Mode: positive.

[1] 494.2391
  93.0335=10.7 = C6H5O+
  106.0413=7.0
  121.0648=12.3 = C8H9O+
  125.0598=6.3 = C7H9O2+
  149.0598=35.4 = C9H9O2+
  153.0911=12.7 = C9H13O2+
  177.0547=29.0 = C10H9O3+
  178.0589=4.3
  181.0860=28.9 = C10H13O3+
  209.0809=100.0 = C11H13O4+
  210.0843=14.3
Result: Likely formula C25H32O9 ([M+NH4]+, ion C25H36NO9+). Confidence 0.99. RT 2.8 min.
Structure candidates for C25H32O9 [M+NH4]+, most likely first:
- COc1cc(C(OC(C)=O)C(C)Oc2c(OC)cc(C=CCO)cc2OC)cc(OC)c1OC: 0.12
- other: 0.88

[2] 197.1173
  91.0542=4.1 = C7H7+
  93.0699=10.8 = C7H9+
  105.0699=5.9 = C8H9+ loss of C3H8O3
  107.0855=34.8 = C8H11+ loss of C3H6O3
  133.1012=33.8 = C10H13+ loss of CH2O2 + H2O
  134.1046=4.1
  135.1169=56.1 = C10H15+ loss of CH2O3
  136.1203=8.8
  140.0706=9.9
  151.1119=4.9 = C10H15O+ loss of CH2O2
  161.0962=29.6 = C11H13O+ loss of 2 H2O
  162.0995=4.6
  179.1067=100.0 = C11H15O2+ loss of H2O
  180.1101=14.8
  197.1172=99.3 = precursor
Result: Putatively Loliolide (C11H16O3, [M+H]+): CC1(C)CC(O)CC2(C)OC(=O)C=C12. Class: Organoheterocyclic compounds / Benzofurans. RT 2.5 min.

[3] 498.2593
  145.0284=27.0 = C9H5O2+
  147.0438=4.5
  177.0547=100.0 = C10H9O3+
  178.0580=12.1
  207.0655=5.1
  233.1283=5.4
  234.1124=68.8 = C13H16NO3+
  235.1159=11.0
  251.1388=9.6
  304.2011=6.0
  305.1844=17.9 = C17H25N2O3+
  306.1880=4.4
  322.2123=64.6 = C17H28N3O3+
  323.2153=14.4
  498.2596=40.3 = precursor
Result: [M+H]+ of C27H35N3O6. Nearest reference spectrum Di-feruloyl-spermidine, COc1cc(C=CC(=O)NCCCCNCCCNC(=O)C=Cc2ccc(O)c(OC)c2)ccc1O; the fit is partial, so an isomer is as likely. Class: Benzenoids / Phenols. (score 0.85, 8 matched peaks). RT 2.5 min.

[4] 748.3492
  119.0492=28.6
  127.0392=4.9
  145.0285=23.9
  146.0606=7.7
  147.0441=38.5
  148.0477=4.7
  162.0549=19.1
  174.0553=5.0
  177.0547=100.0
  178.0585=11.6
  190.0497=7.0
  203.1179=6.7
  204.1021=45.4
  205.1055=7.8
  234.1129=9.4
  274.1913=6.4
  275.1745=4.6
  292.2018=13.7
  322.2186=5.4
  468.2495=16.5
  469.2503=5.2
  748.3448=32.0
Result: Unassigned. RT 3.0 min.

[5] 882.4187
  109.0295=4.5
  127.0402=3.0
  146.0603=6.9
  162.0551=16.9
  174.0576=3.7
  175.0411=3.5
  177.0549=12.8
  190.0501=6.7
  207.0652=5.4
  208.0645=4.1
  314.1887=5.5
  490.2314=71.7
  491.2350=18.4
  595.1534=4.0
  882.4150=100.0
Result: Unassigned. RT 3.4 min.

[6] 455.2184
  86.0965=4.9
  145.0285=22.0 = C9H5O2+
  177.0547=100.0 = C10H9O3+
  178.0581=13.5
  279.1700=40.7 = C15H23N2O3+
  280.1733=8.5
Result: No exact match. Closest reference: Diferuloyl putrescine, COc1cc(C=CC(=O)NCCCCNC(=O)C=Cc2ccc(O)c(OC)c2)ccc1O ([M+H]+ 441.2020), shifted by +14.0157 (+CH2). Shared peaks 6, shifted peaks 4. Ion C25H31N2O6+, neutral C25H30N2O6. Reads as one more CH2 (methylated form or homolog). The formula is firmer than the structure. RT 3.3 min.

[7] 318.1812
  127.0867=4.4 = C6H11N2O+
  146.0601=14.9 = C9H8NO+
  159.0918=4.3 = C10H11N2+
  160.0758=20.9 = C10H10NO+
  202.0863=100.0 = C12H12NO2+
  203.0897=16.4
  219.1130=57.4 = C12H15N2O2+ loss of C5H9NO
  220.1164=9.3
  318.1810=8.4 = precursor
Result: Likely formula C17H23N3O3 ([M+H]+, ion C17H24N3O3+). Likely class: Carboxylic acids and derivatives. Confidence 1.00. RT 2.7 min.
Structure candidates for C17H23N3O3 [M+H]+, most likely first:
- COC(=O)C(Cc1c[nH]c2ccccc12)NC(=O)C(N)C(C)C (in silico): 0.20
- other: 0.80

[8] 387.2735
  147.0440=7.1 = C9H7O2+
  177.0545=5.7
  178.1203=13.1 = C9H17NNaO+
  205.1313=100.0 = C10H18N2NaO+
  206.1347=13.5
Result: Ion formula C20H36N4NaO2+; adduct and structure open. Confidence 0.98. RT 2.9 min.

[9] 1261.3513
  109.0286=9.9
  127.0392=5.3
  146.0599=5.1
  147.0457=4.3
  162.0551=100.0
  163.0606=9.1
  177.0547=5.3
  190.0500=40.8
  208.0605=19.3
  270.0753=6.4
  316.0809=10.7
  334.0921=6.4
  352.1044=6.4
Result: Not annotated. RT 2.9 min.

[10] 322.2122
  129.1386=4.9 = C7H17N2+
  145.0285=11.9 = C9H5O2+
  177.0547=71.7 = C10H9O3+
  178.0581=9.0
  234.1126=100.0 = C13H16NO3+ loss of C4H12N2
  235.1158=17.3
  251.1389=12.2 = C13H19N2O3+ loss of C4H9N
  305.1853=29.9 = C17H25N2O3+ loss of NH3
  306.1884=6.5
  322.2124=47.3 = precursor
Result: Ion formula C17H28N3O3+; adduct and structure open. Likely class: Phenols. Confidence 0.99. RT 2.6 min.

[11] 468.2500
  103.0402=7.6
  127.0404=7.0
  145.0284=27.8 = C9H5O2+
  147.0441=35.6 = C9H7O2+
  177.0548=100.0 = C10H9O3+
  178.0588=11.5
  203.1209=6.6
  204.1021=85.4 = C12H14NO2+
  205.1054=14.3
  221.1290=11.1 = C12H17N2O2+
  234.1157=10.2 = C16H14N2+•
  248.1325=6.6
  275.1744=13.8 = C16H23N2O2+
  292.2017=49.3 = C16H26N3O2+
  293.2050=11.5
  322.2123=20.5 = C17H28N3O3+
  451.2280=4.3
  468.2502=61.9 = precursor
Result: Ion formula C26H34N3O5+; adduct and structure open. Likely class: Cinnamic acids and derivatives. Confidence 1.00. RT 3.4 min.

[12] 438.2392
  119.0492=6.9 = C8H7O+ (piece *C=Cc1ccc(O)cc1)
  147.0441=87.0 = C9H7O2+ coumaroyl acylium
  148.0474=10.9
  203.1179=9.6 = C12H15N2O+
  204.1020=100.0 = C12H14NO2+ (piece *CCCNC(=O)C=Cc1ccc(O)cc1)
  205.1054=13.9
  218.1174=6.0
  221.1286=12.3 = C12H17N2O2+ (piece *NCCCNC(=O)C=Cc1ccc(O)cc1)
  274.1910=10.6 = C16H24N3O+
  275.1742=21.0 = C16H23N2O2+
  276.1783=4.6
  292.2014=68.8 = C16H26N3O2+
  293.2046=15.6
  395.2259=6.2
  421.2062=4.0
  438.2386=51.2 = precursor
Result: C25H31N3O4, seen as [M+H]+. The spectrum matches Dicoumaroyl Spermidine, O=C(C=Cc1ccc(O)cc1)NCCCCNCCCNC(=O)C=Cc1ccc(O)cc1 (MSI level 2). Belongs to Benzene and substituted derivatives. RT 2.7 min.

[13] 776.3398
  119.0491=7.0 = C8H7O+
  145.0284=7.3 = C9H5O2+
  147.0440=100.0 = C9H7O2+
  148.0474=10.0
  177.0546=41.8 = C10H9O3+
  178.0579=4.5
  203.1178=8.7 = C12H15N2O+
  204.1020=47.5 = C12H14NO2+
  205.1053=6.6
  218.1178=5.1 = C13H16NO2+
  274.1910=8.1 = C16H24N3O+
  275.1724=4.3
  292.2014=11.4 = C16H26N3O2+
  438.2386=6.1 = C25H32N3O4+
  630.3018=4.7 = C32H44N3O10+
  776.3390=24.1 = precursor
Result: Likely formula C41H49N3O12 ([M+H]+, ion C41H50N3O12+). Confidence 0.96. RT 2.7 min.

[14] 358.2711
  86.0966=100.0 = C5H12N+
  87.0998=5.7
  146.1176=27.0 = C7H16NO2+
  185.1650=64.2 = C10H21N2O+
  186.1688=7.5
  211.1119=6.6
  213.1599=26.5 = C11H21N2O2+
  214.1633=4.8
  245.1860=6.2 = C12H25N2O3+
Result: Likely formula C18H35N3O4 ([M+H]+, ion C18H36N3O4+). Likely class: Polypeptides. Confidence 0.96. RT 3.0 min.

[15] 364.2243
  86.0966=31.4 = C5H12N+
  120.0809=100.0 = C8H10N+
  121.0846=8.2
  144.0829=5.8
  146.1176=38.6 = C7H16NO2+
  157.1357=7.4
  180.1017=11.2 = C10H14NO2+
  191.1179=49.9 = C11H15N2O+
  192.1212=6.3
  219.1132=13.1 = C12H15N2O2+
  293.1899=4.2
Result: Likely formula C19H29N3O4 ([M+H]+, ion C19H30N3O4+). Likely class: Polypeptides. Confidence 0.98. RT 3.0 min.
Structure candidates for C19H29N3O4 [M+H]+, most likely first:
- COC(=O)C(CC(C)C)NC(=O)C(Cc1ccccc1)NC(=O)C(C)N (in silico): 0.14
- other: 0.86

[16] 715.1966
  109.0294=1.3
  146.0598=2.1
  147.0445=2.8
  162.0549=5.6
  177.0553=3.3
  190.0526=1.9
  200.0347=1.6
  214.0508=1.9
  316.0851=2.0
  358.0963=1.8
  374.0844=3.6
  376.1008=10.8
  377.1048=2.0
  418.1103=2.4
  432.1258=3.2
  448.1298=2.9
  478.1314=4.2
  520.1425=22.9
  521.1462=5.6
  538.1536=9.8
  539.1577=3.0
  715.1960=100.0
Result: Not annotated. RT 2.7 min.

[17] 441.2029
  145.0285=26.2 = C9H5O2+
  177.0547=100.0 = C10H9O3+ feruloyl acylium
  178.0581=11.9
  248.1282=4.6 = C14H18NO3+ (piece *CCCCNC(=O)C=Cc1ccc(O)c(OC)c1)
  265.1545=30.5 = C14H21N2O3+ (piece *NCCCCNC(=O)C=Cc1ccc(O)c(OC)c1)
  266.1577=5.6
Result: [M+H]+ of Diferuloyl putrescine (C24H28N2O6); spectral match. C(=O)(C=Cc1ccc(O)c(OC)c1)NCCCCNC(=O)C=Cc1ccc(O)c(OC)c1. Belongs to Phenols. RT 3.1 min.

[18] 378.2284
  86.0966=66.3 = C5H12N+
  95.0865=9.4 = C7H11+
  117.0713=10.3
  119.0868=12.1
  131.0856=15.8 = C10H11+
  132.1034=12.8
  133.0649=14.9 = C9H9O+
  145.0664=12.1
  159.1194=11.9
  173.0627=10.2
  173.1325=33.2 = C13H17+
  183.1170=16.2 = C14H15+
  187.1142=12.5
  201.1275=74.1 = C14H17O+
  202.1339=11.2
  211.1120=20.9
  219.1415=12.6
  229.1225=100.0 = C15H17O2+
  230.1257=22.3
  247.1332=18.8 = C15H19O3+
  314.2102=32.1 = C20H28NO2+ loss of CH2O2 + H2O
  360.2168=21.0 = C21H30NO4+ loss of H2O
Result: Likely formula C21H31NO5 ([M+H]+, ion C21H32NO5+). Confidence 0.94. RT 3.1 min.

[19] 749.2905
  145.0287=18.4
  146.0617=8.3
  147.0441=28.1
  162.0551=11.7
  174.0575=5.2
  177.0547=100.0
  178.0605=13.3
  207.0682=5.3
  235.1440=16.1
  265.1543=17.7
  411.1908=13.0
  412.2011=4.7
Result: Unknown. RT 3.4 min.

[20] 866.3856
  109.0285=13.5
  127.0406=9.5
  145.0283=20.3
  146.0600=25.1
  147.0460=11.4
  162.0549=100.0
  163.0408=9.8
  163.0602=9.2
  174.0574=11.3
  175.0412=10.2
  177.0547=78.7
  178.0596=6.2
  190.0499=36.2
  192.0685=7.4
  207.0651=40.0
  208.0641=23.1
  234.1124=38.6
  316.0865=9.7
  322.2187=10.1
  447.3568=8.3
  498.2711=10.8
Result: Unknown. RT 2.9 min.

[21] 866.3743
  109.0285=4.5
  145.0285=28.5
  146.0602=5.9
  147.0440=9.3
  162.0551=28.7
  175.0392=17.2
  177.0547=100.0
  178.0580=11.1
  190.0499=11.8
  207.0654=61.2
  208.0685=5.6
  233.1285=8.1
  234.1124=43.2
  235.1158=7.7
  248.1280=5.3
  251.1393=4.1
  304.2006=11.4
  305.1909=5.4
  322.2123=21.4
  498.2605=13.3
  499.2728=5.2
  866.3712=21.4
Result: Unknown. RT 2.8 min.

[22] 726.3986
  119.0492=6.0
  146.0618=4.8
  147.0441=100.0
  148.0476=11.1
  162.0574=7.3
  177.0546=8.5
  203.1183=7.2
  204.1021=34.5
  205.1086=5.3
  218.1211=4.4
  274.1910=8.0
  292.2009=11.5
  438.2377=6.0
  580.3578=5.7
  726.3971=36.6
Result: No confident match or formula. RT 3.4 min.

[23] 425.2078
  145.0285=25.7 = C9H5O2+
  147.0441=39.9 = C9H7O2+
  148.0475=5.2
  177.0548=100.0 = C10H9O3+
  178.0582=11.4
  249.1597=28.7 = C14H21N2O2+
  250.1631=5.5
  279.1700=21.6 = C15H23N2O3+
  280.1731=4.4
Result: Likely formula C24H28N2O5 ([M+H]+, ion C24H29N2O5+). Likely class: Cinnamic acids and derivatives. Confidence 0.99. RT 3.3 min.
Structure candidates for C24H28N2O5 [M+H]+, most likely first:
- COc1cc(C=CC(=O)NCCCCCNC(=O)C=Cc2ccc(O)cc2)ccc1O (in silico): 0.22
- other: 0.78

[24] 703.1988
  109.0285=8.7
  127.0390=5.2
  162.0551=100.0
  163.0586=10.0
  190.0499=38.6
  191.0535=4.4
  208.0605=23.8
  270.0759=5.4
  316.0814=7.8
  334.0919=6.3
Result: Unknown. RT 2.6 min.

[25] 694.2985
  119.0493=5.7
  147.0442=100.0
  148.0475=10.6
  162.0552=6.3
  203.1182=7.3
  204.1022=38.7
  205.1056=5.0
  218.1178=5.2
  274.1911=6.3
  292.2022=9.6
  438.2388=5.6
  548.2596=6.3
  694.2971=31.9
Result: No annotation. RT 2.6 min.

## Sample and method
Organism: Zea mays
Acquired on: Q-Exactive
Preparation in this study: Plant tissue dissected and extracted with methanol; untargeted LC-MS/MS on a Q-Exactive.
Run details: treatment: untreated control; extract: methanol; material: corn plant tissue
Title: Corn-Bacillus Interaction V
Tags: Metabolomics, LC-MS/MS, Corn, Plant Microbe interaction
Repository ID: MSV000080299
